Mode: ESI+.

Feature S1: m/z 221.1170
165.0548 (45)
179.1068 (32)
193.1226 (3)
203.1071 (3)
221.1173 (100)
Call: Ion formula C13H17O3+; adduct and structure open. Retention 5.2 min.
Peak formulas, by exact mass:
- 165.0548 C9H9O3+
- 179.1068 C11H15O2+
- 193.1226 C12H17O2+
- 203.1071 C13H15O2+
- 221.1173 C13H17O3+ (precursor)

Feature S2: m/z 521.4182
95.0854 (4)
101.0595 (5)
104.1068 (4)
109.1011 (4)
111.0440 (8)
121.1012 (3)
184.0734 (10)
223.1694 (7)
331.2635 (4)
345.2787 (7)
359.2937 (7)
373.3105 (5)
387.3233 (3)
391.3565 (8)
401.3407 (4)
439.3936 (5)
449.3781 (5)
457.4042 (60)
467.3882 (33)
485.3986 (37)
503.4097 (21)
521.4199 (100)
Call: Ion formula probably C32H57O5+. Retention 7.3 min.
Peak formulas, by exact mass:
- 95.0854 C7H11+
- 101.0595 C5H9O2+
- 109.1011 C8H13+
- 111.0440 C6H7O2+
- 121.1012 C9H13+
- 184.0734 C9H12O4+•
- 223.1694 C14H23O2+
- 331.2635 C22H35O2+
- 345.2787 C23H37O2+
- 359.2937 C24H39O2+
- 373.3105 C25H41O2+
- 391.3565 C26H47O2+
- 401.3407 C27H45O2+
- 439.3936 C31H51O+
- 449.3781 C32H49O+
- 457.4042 C31H53O2+
- 467.3882 C32H51O2+
- 485.3986 C32H53O3+
- 503.4097 C32H55O4+
- 521.4199 C32H57O5+ (precursor)

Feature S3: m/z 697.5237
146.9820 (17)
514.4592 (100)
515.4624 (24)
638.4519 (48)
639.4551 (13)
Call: [M+Na]+ of SM 32:1;O2, C37H75N2O6P. Retention 15.8 min.
Peak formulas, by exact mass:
- 146.9820 C2H5NaO4P+
- 638.4519 C34H66NNaO6P+

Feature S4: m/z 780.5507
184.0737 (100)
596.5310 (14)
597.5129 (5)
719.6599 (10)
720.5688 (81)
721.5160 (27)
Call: PC 36:5, C44H78NO8P, [M+H]+; phosphatidylcholine by its class-specific fragments. Retention 16.9 min.
Peak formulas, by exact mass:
- 184.0737 C5H15NO4P+
- 721.5160 C42H74O7P+

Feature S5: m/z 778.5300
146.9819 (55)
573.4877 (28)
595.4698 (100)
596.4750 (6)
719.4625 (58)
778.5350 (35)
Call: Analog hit: PC 34:1 | [M+Na]+ | delta -4.0313 | -H4. So [M+Na]+ of C42H78NO8P. Likely change: four fewer hydrogens (two more double bonds or rings). The formula is firmer than the structure. Retention 17.0 min.
Peak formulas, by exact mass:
- 146.9819 C2H5NaO4P+
- 719.4625 C39H69NaO8P+
- 778.5350 C42H78NNaO8P+ (precursor)

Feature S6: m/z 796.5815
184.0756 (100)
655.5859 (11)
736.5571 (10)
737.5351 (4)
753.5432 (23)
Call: Ion formula probably C45H83NO8P+. Retention 19.7 min.
Peak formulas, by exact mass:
- 184.0756 C12H10NO+
- 753.5432 C43H78O8P+

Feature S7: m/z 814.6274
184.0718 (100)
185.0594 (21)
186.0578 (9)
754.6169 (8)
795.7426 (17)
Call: [M+H]+ of PC 38:2, C46H88NO8P (rule-based lipid annotation). Sum composition; the individual chains are not resolved. Retention 22.0 min.
Peak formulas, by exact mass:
- 185.0594 C12H9O2+

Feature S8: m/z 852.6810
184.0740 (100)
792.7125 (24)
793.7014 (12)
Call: [M+H]+ of PC O-42:4, C50H94NO7P (rule-based lipid annotation). Retention 24.0 min.
Peak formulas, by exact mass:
- 184.0740 C5H15NO4P+

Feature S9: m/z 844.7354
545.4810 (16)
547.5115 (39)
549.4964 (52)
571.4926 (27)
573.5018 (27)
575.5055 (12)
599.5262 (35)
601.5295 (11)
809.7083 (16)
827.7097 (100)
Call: Ion C53H98NO6+, likely [M+NH4]+ of C53H94O6; structure open. Retention 26.7 min.
Peak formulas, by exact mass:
- 545.4810 C35H63NO3+•
- 571.4926 C34H67O6+
- 575.5055 C37H67O4+
- 599.5262 C36H71O6+
- 827.7097 C53H95O6+

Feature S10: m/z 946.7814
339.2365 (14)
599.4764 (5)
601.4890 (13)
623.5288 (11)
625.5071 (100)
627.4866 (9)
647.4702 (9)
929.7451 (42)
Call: Ion formula C61H104NO6+; adduct and structure open. Retention 26.8 min.
Peak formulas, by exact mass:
- 623.5288 C41H69NO3+•
- 625.5071 C40H67NO4+•
- 647.4702 C42H63O5+

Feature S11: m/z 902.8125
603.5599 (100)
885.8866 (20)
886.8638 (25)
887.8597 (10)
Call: Ion formula C57H108NO6+; adduct and structure open. Retention 27.9 min.
Peak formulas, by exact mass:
- 603.5599 C39H73NO3+•

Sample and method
Sample origin: Homo sapiens
Acquired on: LTQ Velos ETD
Method: LC-MS/MS lipidomics positive mode
Clinical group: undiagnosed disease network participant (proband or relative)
Material: blood plasma
Dataset: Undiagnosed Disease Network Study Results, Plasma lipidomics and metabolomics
